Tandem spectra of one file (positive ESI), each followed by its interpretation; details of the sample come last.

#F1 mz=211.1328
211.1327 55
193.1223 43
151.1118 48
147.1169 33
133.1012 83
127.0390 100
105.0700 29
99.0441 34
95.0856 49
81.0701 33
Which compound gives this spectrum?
Composition C12H19O3+; not identified further. (p = 1.00). Retention time: 406 s.
Peak formulas, by exact mass: 211.1327: precursor; 193.1223: C12H17O2+; 151.1118: C10H15O+; 147.1169: C11H15+; 133.1012: C10H13+; 127.0390: C6H7O3+; 105.0700: C8H9+; 99.0441: C5H7O2+; 95.0856: C7H11+; 81.0701: C6H9+

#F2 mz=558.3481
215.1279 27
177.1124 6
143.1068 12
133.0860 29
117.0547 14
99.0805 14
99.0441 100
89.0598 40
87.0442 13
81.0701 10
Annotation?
C25H52NO12+; most likely C25H48O12 as [M+NH4]+. No structure assigned. (p = 0.95). Retention time: 406 s.
Peak formulas, by exact mass: 215.1279: C11H19O4+; 177.1124: C8H17O4+; 143.1068: C8H15O2+; 133.0860: C6H13O3+; 117.0547: C5H9O3+; 99.0805: C6H11O+; 99.0441: C5H7O2+; 89.0598: C4H9O2+; 87.0442: C4H7O2+; 81.0701: C6H9+

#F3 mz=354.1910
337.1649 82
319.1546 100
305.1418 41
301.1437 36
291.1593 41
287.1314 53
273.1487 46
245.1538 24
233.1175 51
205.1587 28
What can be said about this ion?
C18H28NO6+; most likely C18H24O6 as [M+NH4]+. No structure assigned. (p = 0.98). Retention time: 406 s.
Peak formulas, by exact mass: 337.1649: C18H25O6+; 319.1546: C18H23O5+; 301.1437: C18H21O4+; 291.1593: C17H23O4+; 273.1487: C17H21O3+; 245.1538: C16H21O2+; 233.1175: C14H17O3+; 205.1587: C14H21O+

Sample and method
Source given for the study: environmental samples
Instrument: Q Exactive
Study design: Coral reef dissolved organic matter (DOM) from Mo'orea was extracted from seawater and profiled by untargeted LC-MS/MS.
Method: Q Exactive LC-MS/MS, PPL extract
Material: seawater DOM (PPL extract)
Setting: coral reef, Mo'orea
Dataset: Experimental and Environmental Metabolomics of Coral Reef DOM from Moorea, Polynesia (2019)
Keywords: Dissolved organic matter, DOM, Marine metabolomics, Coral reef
